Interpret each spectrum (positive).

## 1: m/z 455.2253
455.226 (999, precursor), 441.539 (11), 437.216 (45, C21H34NaO8+ (loss of H2O)), 423.200 (17, C20H32NaO8+ (loss of CH4O)), 339.141 (120, C15H24NaO7+), 277.176 (75, C15H26NaO3+), 275.161 (84, C15H24NaO3+), 259.167 (105, C15H24NaO2+), 211.096 (13, C11H15O4+), 203.053 (37, C6H12NaO6+), 201.037 (52, C6H10NaO6+), 177.089 (27, C9H14NaO2+), 120.859 (11), 113.022 (16, C3H6NaO3+)
Result: Ion C21H36NaO9+, likely [M+Na]+ of C21H36O9; structure open. Likely class: Prenol lipids. (p = 0.99). RT = 5.0 min

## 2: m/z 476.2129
259.081 (138, C11H15O7+), 241.070 (165, C11H13O6+), 223.060 (123, C11H11O5+), 165.091 (796), 163.060 (221, C6H11O5+), 145.050 (896, C6H9O4+), 133.050 (947, C5H9O4+), 127.039 (506, C6H7O3+), 115.039 (699, C5H7O3+), 97.029 (707, C5H5O2+), 85.029 (827, C4H5O2+), 73.029 (999, C3H5O2+), 69.034 (181, C4H5O+), 61.029 (119, C2H5O2+)
Result: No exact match. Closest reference: Glucopyranoside, 2-phenylethyl 2-O-beta-D-xylopyranosyl-, OCC1OC(OCCc2ccccc2)C(OC2OCC(O)C(O)C2O)C(O)C1O ([M+NH4]+ 434.2021), shifted by +42.0106 (+C2H2O). Formula C21H30O11, [M+NH4]+. The scaffold is a hypothesis. RT = 4.7 min

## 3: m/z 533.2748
533.271 (50, precursor), 285.221 (120, C20H29O+), 269.226 (108, C20H29+), 267.211 (999, C20H27+), 239.179 (73, C18H23+), 225.164 (59, C17H21+), 211.148 (70, C16H19+), 173.132 (47, C13H17+), 159.028 (52, C6H7O5+), 145.050 (53, C6H9O4+), 127.039 (119, C6H7O3+), 109.029 (58, C6H5O2+), 105.018 (43, C3H5O4+), 85.029 (79, C4H5O2+)
Result: Composition C29H41O9+; not identified further. (p = 0.98). RT = 5.2 min

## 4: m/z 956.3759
547.197 (129), 417.154 (112, C22H25O8+), 387.145 (231, C21H23O7+), 263.091 (193, C14H15O5+), 209.081 (999, C11H13O4+), 205.086 (117, C12H13O3+), 193.086 (330, C11H13O3+), 191.070 (806, C11H11O3+), 181.085 (240), 181.049 (123, C9H9O4+), 167.070 (199, C9H11O3+), 163.075 (183, C10H11O2+), 151.039 (296, C8H7O3+), 137.060 (186, C8H9O2+)
Result: Ion C44H62NO22+, likely [M+NH4]+ of C44H58O22; structure open. Likely class: Lignan glycosides. (p = 0.94). RT = 4.6 min

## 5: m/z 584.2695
387.180 (92, C22H27O6+), 375.180 (999, C21H27O6+), 360.156 (67), 357.169 (192, C21H25O5+), 331.153 (168, C19H23O5+), 329.137 (48, C19H21O5+), 221.117 (154, C13H17O3+), 207.101 (664, C12H15O3+), 195.102 (245, C11H15O3+), 189.091 (146, C12H13O2+), 181.085 (103), 177.091 (720, C11H13O2+), 167.070 (49, C9H11O3+), 137.060 (51, C8H9O2+)
Result: Ion C28H42NO12+, likely [M+NH4]+ of C28H38O12; structure open. (p = 0.99). RT = 5.2 min.
Possible structures for C28H38O12 [M+NH4]+ (probability): COc1cc(C2Oc3c(OC)cc(CCCO)cc3C2COC2OC(CO)C(O)C(O)C2O)cc(OC)c1OC (in silico) 0.19 | none of these 0.81

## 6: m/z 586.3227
321.242 (52, C20H33O3+), 303.232 (538, C20H31O2+), 285.221 (999, C20H29O+), 269.227 (38), 267.210 (902, C20H27+), 211.148 (37), 173.133 (44, C13H17+), 145.049 (37), 135.117 (38), 127.039 (59, C6H7O3+), 121.102 (98, C9H13+), 105.019 (61, C3H5O4+), 95.086 (36), 85.029 (44, C4H5O2+)
Result: Ion C29H48NO11+, likely [M+NH4]+ of C29H44O11; structure open. (p = 0.96). RT = 5.2 min

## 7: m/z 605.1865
357.133 (288, C20H21O6+), 339.122 (493, C20H19O5+), 327.123 (576, C19H19O5+), 323.127 (239, C20H19O4+), 321.112 (691, C20H17O4+), 309.111 (212, C19H17O4+), 307.096 (432, C19H15O4+), 291.102 (237, C19H15O3+), 289.086 (301, C19H13O3+), 217.085 (351, C13H13O3+), 191.070 (398, C11H11O3+), 163.075 (275, C10H11O2+), 137.060 (999, C8H9O2+), 127.039 (218, C6H7O3+)
Result: Ion C29H33O14+, likely [M+H]+ of C29H32O14; structure open. (p = 0.83). RT = 5.3 min

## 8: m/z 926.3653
549.209 (112), 517.185 (263), 387.144 (548, C21H23O7+), 355.117 (134, C20H19O6+), 263.091 (230, C14H15O5+), 235.096 (134, C13H15O4+), 205.086 (173, C12H13O3+), 191.070 (999, C11H11O3+), 179.070 (144, C10H11O3+), 175.076 (125, C11H11O2+), 167.070 (103, C9H11O3+), 163.075 (448, C10H11O2+), 151.039 (449, C8H7O3+), 137.060 (377, C8H9O2+)
Result: Ion C43H60NO21+, likely [M+NH4]+ of C43H56O21; structure open. (p = 0.94). RT = 4.7 min

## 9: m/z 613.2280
387.142 (244, C21H23O7+), 355.117 (102, C20H19O6+), 263.091 (148, C14H15O5+), 235.096 (55, C13H15O4+), 233.081 (59, C13H13O4+), 225.075 (111, C11H13O5+), 203.072 (53), 191.070 (999, C11H11O3+), 181.049 (349, C9H9O4+), 167.070 (86, C9H11O3+), 165.054 (58, C9H9O3+), 151.039 (467, C8H7O3+), 137.060 (180, C8H9O2+), 131.050 (55, C9H7O+)
Result: Level 3: related to the [M+H]+ ion of HDPP-syringaresinol, COc1cc(C(=O)C(CO)Oc2c(OC)cc(C3OCC4C(c5cc(OC)c(O)c(OC)c5)OCC34)cc2OC)cc(OC)c1O, with -CH2O (-30.0106 Da). So [M+H]+ of C32H36O12. The link is tentative. RT = 5.3 min

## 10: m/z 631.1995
631.199 (999, precursor), 587.209 (768, C28H36NaO12+ (loss of CO2)), 587.114 (37), 545.198 (185, C26H34NaO11+ (loss of C3H2O3)), 502.808 (25), 399.010 (21), 383.146 (98, C20H24NaO6+), 289.053 (42, C9H14NaO9+), 245.063 (38, C8H14NaO7+), 82.921 (22), 80.882 (22), 69.005 (19), 55.060 (19), 51.991 (20)
Result: Ion C29H36NaO14+, likely [M+Na]+ of C29H36O14; structure open. (p = 0.97). RT = 5.0 min

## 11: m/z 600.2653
568.247 (51), 523.198 (32), 443.091 (31), 317.212 (55, C20H29O3+), 299.200 (88, C20H27O2+), 209.081 (522, C11H13O4+), 193.086 (999, C11H13O3+), 191.070 (44, C11H11O3+), 181.086 (106, C10H13O3+), 177.055 (104, C10H9O3+), 161.059 (138, C10H9O2+), 149.060 (50, C9H9O2+), 137.059 (94, C8H9O2+), 93.034 (55, C6H5O+)
Result: Ion C28H42NO13+, likely [M+NH4]+ of C28H38O13; structure open. (p = 0.98). RT = 4.9 min

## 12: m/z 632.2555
281.138 (352, C15H21O5+), 263.127 (408, C15H19O4+), 245.117 (602, C15H17O3+), 227.106 (121, C15H15O2+), 217.122 (600, C14H17O2+), 203.107 (89, C13H15O2+), 199.111 (206, C14H15O+), 189.091 (260, C12H13O2+), 149.096 (89, C10H13O+), 121.101 (420, C9H13+), 119.086 (821, C9H11+), 107.086 (88, C8H11+), 97.029 (999, C5H5O2+), 93.070 (183, C7H9+)
Result: Ion C28H42NO15+, likely [M+NH4]+ of C28H38O15; structure open. (p = 0.95). RT = 4.9 min

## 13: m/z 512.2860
333.206 (685, C20H29O4+), 315.195 (999, C20H27O3+), 297.185 (699), 287.200 (494, C19H27O2+), 287.168 (55), 285.185 (76, C19H25O2+), 269.190 (877, C19H25O+), 251.180 (76, C19H23+), 215.142 (86, C15H19O+), 189.128 (39), 167.142 (34), 161.095 (36), 145.049 (51, C6H9O4+), 85.029 (53, C4H5O2+)
Result: Ion C26H42NO9+, likely [M+NH4]+ of C26H38O9; structure open. Likely class: Prenol lipids. (p = 0.97). RT = 4.7 min

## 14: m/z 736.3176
479.204 (303), 355.153 (386, C21H23O5+), 341.137 (255, C20H21O5+), 329.138 (471, C19H21O5+), 311.127 (260, C19H19O4+), 297.112 (450, C18H17O4+), 221.117 (231, C13H17O3+), 219.101 (345, C13H15O3+), 207.102 (377, C12H15O3+), 177.091 (999, C11H13O2+), 175.075 (232, C11H11O2+), 163.075 (375, C10H11O2+), 151.076 (224, C9H11O2+), 137.060 (597, C8H9O2+)
Result: Ion C36H50NO15+, likely [M+NH4]+ of C36H46O15; structure open. (p = 0.97). RT = 4.7 min

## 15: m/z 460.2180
259.081 (82, C11H15O7+), 191.106 (359, C12H15O2+), 163.060 (102, C6H11O5+), 150.076 (93, C5H12NO4+), 149.096 (999, C10H13O+), 145.050 (442, C6H9O4+), 133.050 (463, C5H9O4+), 127.039 (255, C6H7O3+), 115.039 (331, C5H7O3+), 97.029 (392, C5H5O2+), 93.034 (102, C6H5O+), 85.029 (444, C4H5O2+), 73.029 (483, C3H5O2+), 69.034 (175, C4H5O+)
Result: Ion C21H34NO10+, likely [M+NH4]+ of C21H30O10; structure open. Likely class: Fatty Acyls. (p = 0.99). RT = 5.3 min

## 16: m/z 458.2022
241.070 (149, C11H13O6+), 189.091 (173, C12H13O2+), 163.060 (223, C6H11O5+), 161.060 (206, C10H9O2+), 150.076 (182, C5H12NO4+), 147.080 (999, C10H11O+), 145.050 (935, C6H9O4+), 133.049 (664, C5H9O4+), 127.039 (498, C6H7O3+), 115.039 (609, C5H7O3+), 97.029 (548, C5H5O2+), 85.029 (806, C4H5O2+), 73.029 (718, C3H5O2+), 69.034 (229, C4H5O+)
Result: Ion C21H32NO10+, likely [M+NH4]+ of C21H28O10; structure open. (p = 1.00). RT = 5.2 min

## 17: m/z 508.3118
293.211 (278), 275.200 (999, C18H27O2+), 257.190 (134, C18H25O+), 213.148 (635, C12H21O3+), 195.138 (835, C12H19O2+), 159.116 (97, C12H15+), 149.132 (142, C11H17+), 149.096 (95, C10H13O+), 145.049 (124, C6H9O4+), 135.117 (99, C10H15+), 133.101 (181, C10H13+), 107.086 (114, C8H11+), 85.029 (85, C4H5O2+), 81.070 (107, C6H9+)
Result: Ion C24H46NO10+, likely [M+NH4]+ of C24H42O10; structure open. (p = 0.96). RT = 5.3 min

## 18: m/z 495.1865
333.133 (81, C18H21O6+), 269.190 (47, C19H25O+), 179.070 (202, C10H11O3+), 167.070 (999, C9H11O3+), 147.044 (59, C9H7O2+), 137.060 (177, C8H9O2+), 127.039 (22), 85.029 (42, C4H5O2+)
Result: Composition C24H31O11+; not identified further. Likely class: Flavonoids. (p = 1.00). RT = 5.3 min

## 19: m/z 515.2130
318.213 (100), 300.205 (128), 231.138 (91, C15H19O2+), 231.050 (251, C9H11O7+), 203.144 (121, C14H19O+), 157.101 (148, C12H13+), 145.049 (272, C6H9O4+), 127.039 (625, C6H7O3+), 109.029 (217, C6H5O2+), 105.019 (999, C3H5O4+), 97.029 (122, C5H5O2+), 87.008 (203, C3H3O3+), 85.029 (613, C4H5O2+), 69.034 (99, C4H5O+)
Result: Ion C24H35O12+, likely [M+H]+ of C24H34O12; structure open. (p = 0.93). RT = 4.8 min

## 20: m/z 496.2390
167.107 (59, C10H15O2+), 149.096 (362, C10H13O+), 145.049 (84, C6H9O4+), 133.101 (999, C10H13+), 133.050 (114, C5H9O4+), 127.039 (81, C6H7O3+), 121.101 (98, C9H13+), 115.039 (174, C5H7O3+), 107.086 (114, C8H11+), 97.029 (147, C5H5O2+), 85.029 (224, C4H5O2+), 73.029 (464, C3H5O2+), 69.034 (58, C4H5O+), 61.029 (65, C2H5O2+)
Result: Ion C21H38NO12+, likely [M+NH4]+ of C21H34O12; structure open. (p = 0.99). RT = 4.6 min

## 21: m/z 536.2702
159.117 (165, C12H15+), 145.050 (239, C6H9O4+), 133.101 (175, C10H13+), 127.039 (364, C6H7O3+), 123.117 (210, C9H15+), 121.101 (353, C9H13+), 107.086 (318, C8H11+), 105.070 (283, C8H9+), 105.018 (247, C3H5O4+), 95.086 (233, C7H11+), 95.050 (196, C6H7O+), 93.070 (999, C7H9+), 85.029 (319, C4H5O2+), 81.070 (499, C6H9+)
Result: Ion C24H42NO12+, likely [M+NH4]+ of C24H38O12; structure open. (p = 0.98). RT = 5.2 min

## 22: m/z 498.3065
411.170 (39), 319.227 (999, C20H31O3+), 301.250 (21), 301.216 (372, C20H29O2+), 283.205 (507), 265.195 (47, C20H25+), 255.210 (47, C19H27+), 229.159 (41, C16H21O+), 201.127 (29), 175.111 (22), 121.102 (21)
Result: Ion C26H44NO8+, likely [M+NH4]+ of C26H40O8; structure open. (p = 0.97). RT = 4.9 min

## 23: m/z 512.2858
462.166 (21), 333.206 (127, C20H29O4+), 287.200 (288, C19H27O2+), 269.190 (999, C19H25O+)
Result: Ion C26H42NO9+, likely [M+NH4]+ of C26H38O9; structure open. Likely class: Prenol lipids. (p = 0.93). RT = 5.3 min

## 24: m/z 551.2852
303.232 (584, C20H31O2+), 285.221 (999, C20H29O+), 269.226 (89, C20H29+), 267.211 (659, C20H27+), 231.050 (74, C9H11O7+), 153.055 (92, C8H9O3+), 149.096 (288, C10H13O+), 145.050 (75, C6H9O4+), 127.039 (195, C6H7O3+), 121.101 (505, C9H13+), 109.029 (70, C6H5O2+), 105.018 (113, C3H5O4+), 93.070 (83, C7H9+), 85.029 (182, C4H5O2+)
Result: Ion C29H43O10+, likely [M+H]+ of C29H42O10; structure open. Likely class: Prenol lipids. (p = 0.94). RT = 5.2 min

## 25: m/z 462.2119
462.212 (999, precursor), 444.202 (68, C24H30NO7+ (loss of H2O)), 362.158 (72, C19H24NO6+), 344.149 (200, C19H22NO5+), 259.096 (45, C15H15O4+), 241.086 (82, C15H13O3+), 215.106 (78, C14H15O2+), 133.101 (143, C10H13+), 116.071 (999, C5H10NO2+), 98.060 (394, C5H8NO+), 87.044 (43, C4H7O2+), 86.061 (139, C4H8NO+), 83.050 (266, C5H7O+), 70.066 (36)
Result: Tentative composition C24H32NO8+. (p = 0.79). RT = 4.8 min

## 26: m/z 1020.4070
595.213 (244, C24H37NO16+•), 565.206 (804, C31H33O10+), 417.154 (999, C22H25O8+), 416.145 (384, C32H18N+), 387.142 (160), 385.128 (145, C21H21O7+), 357.131 (259), 209.081 (506, C11H13O4+), 205.086 (176, C12H13O3+), 193.086 (160, C11H13O3+), 191.071 (231, C11H11O3+), 181.049 (212, C9H9O4+), 177.055 (130, C10H9O3+), 167.070 (460, C9H11O3+)
Result: Composition C49H66NO22+; not identified further. (p = 0.99). RT = 5.1 min

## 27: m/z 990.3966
565.207 (999, C31H33O10+), 417.154 (931, C22H25O8+), 416.146 (308, C22H24O8+•), 387.143 (165, C21H23O7+), 385.127 (248, C21H21O7+), 263.091 (175, C14H15O5+), 247.096 (128, C14H15O4+), 233.081 (114, C13H13O4+), 205.085 (150, C12H13O3+), 191.070 (413, C11H11O3+), 181.049 (273, C9H9O4+), 167.070 (387, C9H11O3+), 163.075 (133, C10H11O2+), 137.060 (116, C8H9O2+)
Result: Ion C48H64NO21+, likely [M+NH4]+ of C48H60O21; structure open. Likely class: Lignan glycosides. (p = 0.95). RT = 5.2 min

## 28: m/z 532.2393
249.148 (104, C15H21O3+), 249.060 (197, C9H13O8+), 231.138 (171, C15H19O2+), 231.050 (388, C9H11O7+), 203.143 (108, C14H19O+), 175.112 (95, C12H15O+), 157.101 (125, C12H13+), 145.049 (376, C6H9O4+), 127.039 (609, C6H7O3+), 109.029 (150, C6H5O2+), 105.019 (999, C3H5O4+), 97.029 (120, C5H5O2+), 87.008 (119, C3H3O3+), 85.029 (442, C4H5O2+)
Result: Ion C24H38NO12+, likely [M+NH4]+ of C24H34O12; structure open. (p = 0.99). RT = 4.8 min

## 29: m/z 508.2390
207.138 (149, C13H19O2+), 189.127 (98, C13H17O+), 171.117 (76, C13H15+), 151.075 (287, C9H11O2+), 149.096 (253, C10H13O+), 147.117 (37), 131.086 (74, C10H11+), 127.039 (76, C6H7O3+), 123.081 (44, C8H11O+), 109.065 (42, C7H9O+), 107.086 (33), 99.044 (999, C5H7O2+), 85.029 (49, C4H5O2+), 71.050 (62, C4H7O+)
Result: Ion C22H38NO12+, likely [M+NH4]+ of C22H34O12; structure open. (p = 0.98). RT = 4.7 min

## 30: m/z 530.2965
530.295 (46, precursor), 333.206 (142, C20H29O4+), 315.195 (825), 297.185 (377), 287.200 (999, C19H27O2+), 269.190 (326, C19H25O+), 253.195 (68, C19H25+), 251.179 (209, C19H23+), 217.122 (35), 209.133 (30), 197.133 (27), 180.087 (40, C6H14NO5+), 159.117 (26), 85.029 (30)
Result: Ion C26H44NO10+, likely [M+NH4]+ of C26H40O10; structure open. (p = 0.94). RT = 4.9 min

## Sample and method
Organism or sample type: Helianthus tuberosus
Mass spectrometer: Orbitrap Fusion
Material: leaf
Setting: botanical garden, adult live plants
Dataset: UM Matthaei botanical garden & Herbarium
Keywords: Plant peptides
